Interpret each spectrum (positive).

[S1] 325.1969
# strong, above 33% of base peak
325.1970 [C16H30NaO5+ precursor],111.1161 [C8H15+]
# medium, 8-33%
69.0694 [C5H9+],127.0357 [C4H8NaO3+]
# weak, below 8%
199.1681 [C12H23O2+],81.0693 [C6H9+],81.0305 [C3H6NaO+],55.0538 [C4H7+],95.0848 [C7H11+],237.1448 [C12H22NaO3+],83.0851 [C6H11+],71.0852 [C5H11+],71.0487 [C4H7O+],221.1507,67.0539,239.1594,311.0724,57.0696,109.1005,93.0688,297.1725,111.0415
Identity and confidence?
C16H30NaO5+; most likely C16H30O5 as [M+Na]+. No structure assigned. Class: Carboxylic acids and derivatives. It comes off at 12.8 min.

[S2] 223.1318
# strong, above 33% of base peak
135.1159 [C10H15+],135.0431 [C8H7O2+],73.0641 [C4H9O+],107.0846 [C8H11+],57.0693 [C4H9+],223.1314 [C13H19O3+ precursor],93.0690 [C7H9+],59.0486 [C3H7O+],121.1002 [C9H13+],167.0848,167.0692 [C9H11O3+],153.0537 [C8H9O3+],167.1419 [C11H19O+],111.0796 [C7H11O+]
# medium, 8-33%
95.0847 [C7H11+],69.0692 [C5H9+],55.0538 [C4H7+],81.0691 [C6H9+],79.0534 [C6H7+],125.0952 [C8H13O+],67.0536 [C5H7+],137.0952 [C9H13O+]
Which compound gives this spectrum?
Ion formula C13H19O3+; adduct and structure open. It comes off at 12.7 min.

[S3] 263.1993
# strong, above 33% of base peak
161.0954 [C11H13O+]
# medium, 8-33%
57.0694 [C4H9+],175.1110 [C12H15O+],231.1738,105.0691 [C8H9+],133.1004 [C10H13+],93.0692 [C7H9+],107.0848 [C8H11+],67.0536 [C5H7+],81.0692 [C6H9+],95.0848 [C7H11+],121.1004 [C9H13+],91.0536 [C7H7+]
# weak, below 8%
147.1160 [C11H15+],263.1997 [C17H27O2+ precursor],119.0847 [C9H11+],147.0796 [C10H11O+],55.0538 [C4H7+],133.0640 [C9H9O+],79.0536 [C6H7+],109.1004 [C8H13+],135.1161 [C10H15+]
Best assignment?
Ion formula C17H27O2+; adduct and structure open. It comes off at 12.8 min.

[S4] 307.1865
# strong, above 33% of base peak
307.1866 [C16H28NaO4+ precursor]
# medium, 8-33%
81.0691 [C6H9+],67.0536 [C5H7+],95.0848 [C7H11+],59.0486 [C3H7O+],69.0694 [C5H9+],55.0537 [C4H7+],57.0694 [C4H9+],107.0846 [C8H11+],121.1003 [C9H13+],265.1303,119.0845 [C9H11+],289.2129,247.1216,251.0530,105.0694 [C8H9+],109.1005 [C8H13+],159.1159 [C12H15+],275.0930,133.1001 [C10H13+],83.0846 [C6H11+],93.0691 [C7H9+]
Which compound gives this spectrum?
Ion formula C16H28NaO4+; adduct and structure open. Another ion of the same compound would help confirm this. It comes off at 12.7 min.

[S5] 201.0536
# strong, above 33% of base peak
115.0533 [C9H7+],201.0535 [C12H9O3+ precursor],143.0481 [C10H7O+]
# medium, 8-33%
171.0430 [C11H7O2+]
# weak, below 8%
159.0430 [C10H7O2+],173.0586 [C11H9O2+],117.0689,145.1001,103.0534,108.9583,131.0846,159.1158,145.0637,91.0534,106.9426,81.0692,105.0690
What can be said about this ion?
Ion formula C12H9O3+; adduct and structure open. Class: Benzodioxoles. It comes off at 12.7 min.

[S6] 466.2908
# strong, above 33% of base peak
184.0724 [C5H15NO4P+],104.1062 [C5H14NO+]
# medium, 8-33%
86.0957 [C5H12N+],466.2931 [C22H45NO7P+ precursor]
# weak, below 8%
124.9991 [C2H6O4P+],60.0803 [C3H10N+],448.2815,294.3124,283.2251,69.0693,81.0695,258.1100,95.0850,151.1101,299.1390,109.1013
What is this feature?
Level 3: LPC 14:1 | C22H44NO7P | [M+H]+. It comes off at 12.8 min.

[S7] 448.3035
# strong, above 33% of base peak
337.2513 [C24H33O+],412.2831,319.2407 [C24H31+],76.0386 [C2H6NO2+],309.2565 [C23H33+],209.1316 [C16H17+],213.1627 [C16H21+]
# medium, 8-33%
227.1418 [C16H19O+],158.0802 [C7H12NO3+ from *C(C)CCC(=O)NCC(=O)O],199.1469 [C15H19+],145.1003 [C11H13+],355.2623,159.1158 [C12H15+],227.1783 [C17H23+],431.2384,211.1469 [C16H19+],107.0846 [C8H11+],95.0848 [C7H11+],185.1313 [C14H17+],109.1002 [C8H13+],225.1621 [C17H21+],133.1003 [C10H13+]
Identity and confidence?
[M+H-H2O]+ of glycocholic acid (C26H43NO6); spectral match. CC(CCC(=O)NCC(=O)O)C1CCC2C3C(O)CC4CC(O)CCC4(C)C3CC(O)C12C. Class: Lipids and lipid-like molecules > Steroids and steroid derivatives. It comes off at 12.6 min.

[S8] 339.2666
# strong, above 33% of base peak
339.2661 [C24H35O+ precursor],321.2562 [C24H33+],69.0692 [C5H9+],95.0846 [C7H11+],81.0690 [C6H9+],83.0847 [C6H11+],55.0537 [C4H7+]
# medium, 8-33%
109.1001 [C8H13+],135.1158 [C10H15+],107.0845 [C8H11+],67.0535 [C5H7+],185.1310 [C14H17+],121.1001 [C9H13+],93.0690 [C7H9+],97.1002 [C7H13+],57.0330 [C3H5O+],57.0693 [C4H9+],159.1156 [C12H15+],145.1000 [C11H13+],211.1467 [C16H19+],213.1624 [C16H21+],133.1001 [C10H13+]
What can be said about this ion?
Ion formula C24H35O+; adduct and structure open. It comes off at 12.7 min.

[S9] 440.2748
# strong, above 33% of base peak
184.0725 [C5H15NO4P+],104.1063 [C5H14NO+]
# medium, 8-33%
86.0958 [C5H12N+],440.2756 [C20H43NO7P+ precursor]
# weak, below 8%
257.2102 [C15H29O3+],60.0804 [C3H10N+],124.9991 [C2H6O4P+],422.2651,57.0695,258.1090
Which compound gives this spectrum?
Level 3: LPC 12:0 | C20H42NO7P | [M+H]+. It comes off at 12.7 min.

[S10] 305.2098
# strong, above 33% of base peak
263.1994 [C17H27O2+],235.1682 [C15H23O2+]
# medium, 8-33%
305.2096 [C19H29O3+ precursor],57.0693 [C4H9+],217.1578 [C15H21O+],219.1731 [C15H23O+],107.0847 [C8H11+],179.1053 [C11H15O2+],93.0691 [C7H9+],95.0847 [C7H11+],121.1002 [C9H13+],81.0690 [C6H9+]
# weak, below 8%
105.0689 [C8H9+],232.1808,133.1004 [C10H13+],67.0536 [C5H7+],119.0845 [C9H11+],69.0693 [C5H9+],147.1161 [C11H15+],109.1007 [C8H13+],79.0535 [C6H7+],263.2315
What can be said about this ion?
Ion formula C19H29O3+; adduct and structure open. It comes off at 12.8 min.

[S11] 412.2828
# strong, above 33% of base peak
337.2512 [C24H33O+],412.2828 [C26H38NO3+ precursor],76.0386 [C2H6NO2+],319.2405 [C24H31+],158.0801 [C7H12NO3+],209.1313 [C16H17+],213.1626 [C16H21+],227.1419 [C16H19O+]
# medium, 8-33%
199.1471 [C15H19+],159.1156 [C12H15+],227.1783 [C17H23+],107.0846 [C8H11+],211.1470 [C16H19+],185.1314 [C14H17+],295.2408 [C22H31+],95.0847 [C7H11+],225.1624 [C17H21+],157.1004 [C12H13+],145.1003 [C11H13+],171.1157 [C13H15+],147.1159 [C11H15+],81.0691 [C6H9+]
What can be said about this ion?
Ion formula C26H38NO3+; adduct and structure open. Class: Steroids and steroid derivatives. Possibly an in-source product of S7. It comes off at 12.6 min.

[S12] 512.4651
# strong, above 33% of base peak
85.0278 [C4H5O2+],512.4650 [C31H62NO4+ precursor],374.1136
# medium, 8-33%
400.0927,104.1064 [C5H14NO+],60.0804 [C3H10N+],184.0726
# weak, below 8%
249.0296,453.3928,148.0726,144.1013,86.0959,57.0696,388.1290,71.0851,95.0850,85.1006,56.9390,97.1006
What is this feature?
[M+H]+ of CAR 24:0, C31H61NO4 (rule-based lipid annotation). The spectrum gives chain length, not branching or attachment site. It comes off at 12.6 min.

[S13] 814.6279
# strong, above 33% of base peak
184.0724 [C5H15NO4P+]
# medium, 8-33%
185.0758,86.0957 [C5H12N+]
# weak, below 8%
124.9990 [C2H6O4P+],60.0803,186.0769,87.0991,104.1061,98.9835,71.0723
Annotation?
Lipid: PC 38:2 (C46H88NO8P, [M+H]+). Only the total of carbons and double bonds is known. It comes off at 12.8 min.

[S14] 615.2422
# strong, above 33% of base peak
301.1168 [C16H17N2O4+],241.0957 [C14H13N2O2+],329.1117 [C17H17N2O5+],299.1376 [C17H19N2O3+]
# medium, 8-33%
283.1063 [C16H15N2O3+],615.2429 [C33H35N4O8+ precursor],524.2034 [C32H30NO6+],255.1113 [C15H15N2O2+],327.1324 [C18H19N2O4+],597.2329,297.1224,287.1381,227.1167 [C14H15N2O+],285.1218 [C16H17N2O3+],228.0878,555.2228,537.2125,229.0958 [C13H13N2O2+]
# weak, below 8%
264.2671,271.1063 [C15H15N2O3+],542.2139 [C32H32NO7+],313.1507
Best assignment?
C33H35N4O8+; most likely C33H34N4O8 as [M+H]+. No structure assigned. Class: Tetrapyrroles and derivatives. It comes off at 12.6 min.

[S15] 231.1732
# strong, above 33% of base peak
161.0950 [C11H13O+],105.0691 [C8H9+],231.1734 [C16H23O+ precursor],57.0694 [C4H9+],133.1003 [C10H13+],91.0535 [C7H7+],107.0847 [C8H11+]
# medium, 8-33%
119.0847 [C9H11+],93.0691 [C7H9+],67.0537 [C5H7+],95.0849 [C7H11+],55.0538 [C4H7+],143.0844 [C11H11+],147.1157 [C11H15+],79.0535 [C6H7+],175.1110 [C12H15O+],81.0691 [C6H9+],161.1313 [C12H17+],147.0791 [C10H11O+],121.1008 [C9H13+],129.0692 [C10H9+],131.0849 [C10H11+]
Annotation?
Ion formula C16H23O+; adduct and structure open. It comes off at 12.8 min.

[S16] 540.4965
# strong, above 33% of base peak
85.0279 [C4H5O2+],540.4963 [C33H66NO4+ precursor]
# medium, 8-33%
104.1064 [C5H14NO+],60.0805 [C3H10N+]
# weak, below 8%
184.0725,481.4234,144.1013,57.0696,71.0851,86.0959,85.1006,57.0332,95.0850,60.0535
What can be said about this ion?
Level 3: CAR 26:0 | C33H65NO4 | [M+H]+. It comes off at 12.8 min.

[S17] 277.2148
# strong, above 33% of base peak
93.0691 [C7H9+],277.2146 [C18H29O2+ precursor],235.1682 [C15H23O2+],81.0692 [C6H9+],121.1003 [C9H13+],107.0847 [C8H11+],79.0536 [C6H7+],95.0848 [C7H11+],135.1160 [C10H15+],67.0537 [C5H7+],57.0694 [C4H9+],55.0538 [C4H7+]
# medium, 8-33%
105.0691 [C8H9+],119.0848 [C9H11+],133.1004 [C10H13+],69.0693 [C5H9+],91.0536 [C7H7+],149.1315 [C11H17+],109.1003 [C8H13+],147.1157 [C11H15+],179.1057 [C11H15O2+],131.0846 [C10H11+]
What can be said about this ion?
Ion formula C18H29O2+; adduct and structure open. Class: Fatty Acyls. It comes off at 12.8 min.

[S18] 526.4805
# strong, above 33% of base peak
85.0276 [C4H5O2+],526.4817 [C32H64NO4+ precursor]
# medium, 8-33%
104.1062 [C5H14NO+],184.0725,341.3047,60.0802 [C3H10N+],408.2330,86.0957 [C5H12N+]
# weak, below 8%
57.0694 [C4H9+],88.0387 [C3H6NO2+],67.0537 [C5H7+],467.4078,407.2194,71.0853 [C5H11+],478.0297,307.1189,109.0999
Identity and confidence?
Lipid: CAR 25:0 (C32H63NO4, [M+H]+). It comes off at 12.7 min.

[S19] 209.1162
# strong, above 33% of base peak
153.0539 [C8H9O3+],209.1162 [C12H17O3+ precursor],139.0383 [C7H7O3+],135.0434 [C8H7O2+],57.0696 [C4H9+]
# medium, 8-33%
121.0278 [C7H5O2+],65.0383 [C5H5+]
# weak, below 8%
167.0695 [C9H11O3+],93.0330 [C6H5O+],55.0540 [C4H7+],79.0538 [C6H7+],69.0695 [C5H9+],107.0486 [C7H7O+],71.0852 [C5H11+],93.0694,83.0487,81.0694,85.0643,107.0849,91.0537,67.0539,191.1059
Annotation?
Ion formula C12H17O3+; adduct and structure open. It comes off at 12.7 min.

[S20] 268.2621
# strong, above 33% of base peak
268.2622 [C17H34NO+ precursor]
# medium, 8-33%
57.0695 [C4H9+],71.0850 [C5H11+]
# weak, below 8%
95.0848 [C7H11+],85.1006 [C6H13+],81.0693 [C6H9+],69.0694 [C5H9+],58.0647 [C3H8N+],109.1004 [C8H13+],211.2048 [C14H27O+],55.0539 [C4H7+],67.0538 [C5H7+],83.0849 [C6H11+],226.2515 [C15H32N+],97.1006 [C7H13+],93.0693 [C7H9+],111.1163 [C8H15+],136.0604,137.1318 [C10H17+],60.0439 [C2H6NO+],123.1163 [C9H15+],133.1006
Identity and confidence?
Ion formula C17H34NO+; adduct and structure open. It comes off at 12.7 min.

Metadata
Source: Homo sapiens
Acquired on: Orbitrap Fusion Lumos
Extract: cold ethanol protein precipitation
Material: plasma (NIST RM 8231 suite)
Method: C18 HSS T3, positive mode
Group: suite 1 material A
Project: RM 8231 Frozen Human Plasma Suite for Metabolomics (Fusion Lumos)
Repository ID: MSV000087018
